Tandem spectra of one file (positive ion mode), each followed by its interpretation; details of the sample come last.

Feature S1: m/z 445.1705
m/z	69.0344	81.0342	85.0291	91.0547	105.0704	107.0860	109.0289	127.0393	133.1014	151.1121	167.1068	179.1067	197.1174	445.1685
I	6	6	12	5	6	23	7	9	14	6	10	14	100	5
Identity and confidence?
Ion C20H29O11+, likely [M+H]+ of C20H28O11; structure open. Estimated probability 0.98. Energy setting: 27.5.
Peak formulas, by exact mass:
  69.0344: C4H5O+
  81.0342: C5H5O+
  85.0291: C4H5O2+
  91.0547: C7H7+
  105.0704: C8H9+
  107.0860: C8H11+
  109.0289: C6H5O2+
  127.0393: C6H7O3+
  133.1014: C10H13+
  151.1121: C10H15O+
  167.1068: C10H15O2+
  179.1067: C11H15O2+
  197.1174: C11H17O3+
  445.1685: C20H29O11+ (precursor)
Chance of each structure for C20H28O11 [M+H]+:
  CC1(C)CC(OC2OC(COC(=O)CC(=O)O)C(O)C(O)C2O)CC2(C)OC(=O)C=C12 (in silico) 0.11
  none of these 0.89

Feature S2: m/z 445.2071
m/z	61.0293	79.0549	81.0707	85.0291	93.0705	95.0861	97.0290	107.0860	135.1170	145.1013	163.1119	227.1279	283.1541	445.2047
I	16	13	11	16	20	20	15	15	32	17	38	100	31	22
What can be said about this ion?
Best ion formula, uncertain: C21H33O10+. Estimated probability 0.76. Energy setting: 27.5.
Peak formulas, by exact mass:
  61.0293: C2H5O2+
  79.0549: C6H7+
  81.0707: C6H9+
  85.0291: C4H5O2+
  93.0705: C7H9+
  95.0861: C7H11+
  97.0290: C5H5O2+
  107.0860: C8H11+
  135.1170: C10H15+
  145.1013: C11H13+
  163.1119: C11H15O+
  227.1279: C12H19O4+
  283.1541: C15H23O5+
  445.2047: C21H33O10+ (precursor)

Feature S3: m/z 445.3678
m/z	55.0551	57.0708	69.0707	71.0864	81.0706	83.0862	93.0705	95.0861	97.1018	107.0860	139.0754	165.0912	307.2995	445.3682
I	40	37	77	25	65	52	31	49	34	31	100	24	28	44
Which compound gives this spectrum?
Composition C29H49O3+; not identified further. Estimated probability 0.98. Energy setting: 27.5.
Peak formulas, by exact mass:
  55.0551: C4H7+
  57.0708: C4H9+
  69.0707: C5H9+
  71.0864: C5H11+
  81.0706: C6H9+
  83.0862: C6H11+
  93.0705: C7H9+
  95.0861: C7H11+
  97.1018: C7H13+
  107.0860: C8H11+
  139.0754: C8H11O2+
  165.0912: C10H13O2+
  445.3682: C29H49O3+ (precursor)
Chance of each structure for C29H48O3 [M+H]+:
  Cc1c(C)c2c(c(C=O)c1O)CCC(C)(CCCC(C)CCCC(C)CCCC(C)C)O2 0.08
  CC(=CCC1=C(C)C(=O)C2(C)OC2(C)C1=O)CCCC(C)CCCC(C)CCCC(C)C 0.04
  none of these 0.88

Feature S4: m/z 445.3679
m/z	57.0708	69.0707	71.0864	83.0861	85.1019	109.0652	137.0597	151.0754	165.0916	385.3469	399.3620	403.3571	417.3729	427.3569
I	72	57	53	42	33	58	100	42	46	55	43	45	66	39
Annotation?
Composition C29H49O3+; not identified further. Likely class: Prenol lipids. Estimated probability 0.92. Energy setting: 27.5.
Peak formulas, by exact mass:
  57.0708: C4H9+
  69.0707: C5H9+
  71.0864: C5H11+
  83.0861: C6H11+
  85.1019: C6H13+
  109.0652: C7H9O+
  137.0597: C8H9O2+
  151.0754: C9H11O2+
  165.0916: C10H13O2+
  385.3469: C27H45O+ (C2H4O2 lost)
  403.3571: C27H47O2+ (C2H2O lost)
  417.3729: C28H49O2+ (CO lost)
Chance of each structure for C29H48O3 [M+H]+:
  CC(=O)Oc1cc(C)c2c(c1)CCC(C)(CCCC(C)CCCC(C)CCCC(C)C)O2 0.12
  Cc1c(C)c2c(c(C=O)c1O)CCC(C)(CCCC(C)CCCC(C)CCCC(C)C)O2 0.08
  none of these 0.80

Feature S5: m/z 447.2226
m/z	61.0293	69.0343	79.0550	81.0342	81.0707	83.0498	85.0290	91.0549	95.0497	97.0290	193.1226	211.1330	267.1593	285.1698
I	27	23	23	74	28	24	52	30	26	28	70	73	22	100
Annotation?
Best formula C21H34O10 as [M+H]+; not identified further. Energy setting: 27.5.
Peak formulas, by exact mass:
  61.0293: C2H5O2+
  69.0343: C4H5O+
  79.0550: C6H7+
  81.0342: C5H5O+
  81.0707: C6H9+
  83.0498: C5H7O+
  85.0290: C4H5O2+
  91.0549: C7H7+
  95.0497: C6H7O+
  97.0290: C5H5O2+
  193.1226: C12H17O2+
  211.1330: C12H19O3+
  267.1593: C15H23O4+
  285.1698: C15H25O5+

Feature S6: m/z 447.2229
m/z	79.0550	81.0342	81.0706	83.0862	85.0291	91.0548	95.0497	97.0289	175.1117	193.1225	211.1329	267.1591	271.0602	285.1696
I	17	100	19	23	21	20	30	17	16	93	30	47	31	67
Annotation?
Composition C21H35O10+; not identified further. Estimated probability 0.99. Energy setting: 27.5.
Peak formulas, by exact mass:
  79.0550: C6H7+
  81.0342: C5H5O+
  81.0706: C6H9+
  83.0862: C6H11+
  85.0291: C4H5O2+
  91.0548: C7H7+
  95.0497: C6H7O+
  97.0289: C5H5O2+
  175.1117: C12H15O+
  193.1225: C12H17O2+
  211.1329: C12H19O3+
  267.1591: C15H23O4+

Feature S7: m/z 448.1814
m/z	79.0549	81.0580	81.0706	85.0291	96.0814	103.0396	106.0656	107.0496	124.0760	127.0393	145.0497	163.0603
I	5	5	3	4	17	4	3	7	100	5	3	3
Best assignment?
Best ion formula, uncertain: C19H30NO11+. Estimated probability 0.81. Energy setting: 27.5.
Peak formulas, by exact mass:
  79.0549: C6H7+
  96.0814: C6H10N+
  103.0396: C4H7O3+
  107.0496: C7H7O+
  124.0760: C7H10NO+
  127.0393: C6H7O3+

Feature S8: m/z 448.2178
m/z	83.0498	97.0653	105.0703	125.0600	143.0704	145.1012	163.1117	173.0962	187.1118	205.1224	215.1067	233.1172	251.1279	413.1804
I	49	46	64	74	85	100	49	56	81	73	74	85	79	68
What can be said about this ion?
Ion C20H34NO10+, likely [M+NH4]+ of C20H30O10; structure open. Estimated probability 0.99. Energy setting: 27.5.
Peak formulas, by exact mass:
  83.0498: C5H7O+
  97.0653: C6H9O+
  105.0703: C8H9+
  125.0600: C7H9O2+
  143.0704: C7H11O3+
  145.1012: C11H13+
  163.1117: C11H15O+
  173.0962: C12H13O+
  187.1118: C13H15O+
  205.1224: C13H17O2+
  215.1067: C14H15O2+
  233.1172: C14H17O3+
  251.1279: C14H19O4+
Chance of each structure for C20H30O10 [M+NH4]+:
  CC(C=CC(=O)O)=CC=CCC(OC1OC(CO)C(O)C(O)C1O)C(C)CC(=O)O 0.13
  none of these 0.87

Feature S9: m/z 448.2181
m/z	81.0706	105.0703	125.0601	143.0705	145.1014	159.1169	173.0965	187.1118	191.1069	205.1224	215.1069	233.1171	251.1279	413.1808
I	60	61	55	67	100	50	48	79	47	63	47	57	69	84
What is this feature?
Ion C20H34NO10+, likely [M+NH4]+ of C20H30O10; structure open. Estimated probability 0.99. Energy setting: 27.5.
Peak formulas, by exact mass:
  81.0706: C6H9+
  105.0703: C8H9+
  125.0601: C7H9O2+
  143.0705: C7H11O3+
  145.1014: C11H13+
  159.1169: C12H15+
  173.0965: C12H13O+
  187.1118: C13H15O+
  191.1069: C12H15O2+
  205.1224: C13H17O2+
  215.1069: C14H15O2+
  233.1171: C14H17O3+
  251.1279: C14H19O4+
  413.1808: C20H29O9+ (H2O + NH3 lost)
Chance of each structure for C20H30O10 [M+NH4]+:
  CC(C=CC(=O)O)=CC=CCC(OC1OC(CO)C(O)C(O)C1O)C(C)CC(=O)O 0.13
  none of these 0.87

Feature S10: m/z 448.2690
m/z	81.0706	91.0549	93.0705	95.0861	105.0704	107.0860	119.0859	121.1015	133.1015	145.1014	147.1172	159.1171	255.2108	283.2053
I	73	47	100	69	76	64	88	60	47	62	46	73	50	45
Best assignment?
Composition C25H38NO6+; not identified further. Estimated probability 0.96. Energy setting: 27.5.
Peak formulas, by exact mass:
  81.0706: C6H9+
  91.0549: C7H7+
  93.0705: C7H9+
  95.0861: C7H11+
  105.0704: C8H9+
  107.0860: C8H11+
  119.0859: C9H11+
  121.1015: C9H13+
  133.1015: C10H13+
  145.1014: C11H13+
  147.1172: C11H15+
  159.1171: C12H15+
  255.2108: C19H27+

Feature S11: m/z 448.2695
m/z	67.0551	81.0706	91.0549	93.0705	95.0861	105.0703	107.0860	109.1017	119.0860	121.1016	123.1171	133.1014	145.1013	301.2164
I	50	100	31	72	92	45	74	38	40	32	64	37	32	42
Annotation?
Composition C25H38NO6+; not identified further. Estimated probability 0.96. Energy setting: 27.5.
Peak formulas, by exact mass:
  67.0551: C5H7+
  81.0706: C6H9+
  91.0549: C7H7+
  93.0705: C7H9+
  95.0861: C7H11+
  105.0703: C8H9+
  107.0860: C8H11+
  109.1017: C8H13+
  119.0860: C9H11+
  121.1016: C9H13+
  123.1171: C9H15+
  133.1014: C10H13+
  145.1013: C11H13+
  301.2164: C20H29O2+

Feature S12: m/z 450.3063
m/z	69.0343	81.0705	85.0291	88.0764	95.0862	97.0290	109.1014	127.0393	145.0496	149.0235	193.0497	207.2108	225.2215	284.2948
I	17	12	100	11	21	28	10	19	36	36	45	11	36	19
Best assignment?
Ion C22H44NO8+, likely [M+NH4]+ of C22H40O8; structure open. Estimated probability 0.92. Energy setting: 27.5.
Peak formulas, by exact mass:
  69.0343: C4H5O+
  81.0705: C6H9+
  85.0291: C4H5O2+
  95.0862: C7H11+
  97.0290: C5H5O2+
  109.1014: C8H13+
  127.0393: C6H7O3+
  145.0496: C6H9O4+
  149.0235: C8H5O3+
  193.0497: C10H9O4+
  207.2108: C15H27+
  225.2215: C15H29O+

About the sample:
Species named by the depositors: Canna indica
Mass spectrometer: Q Exactive
Study: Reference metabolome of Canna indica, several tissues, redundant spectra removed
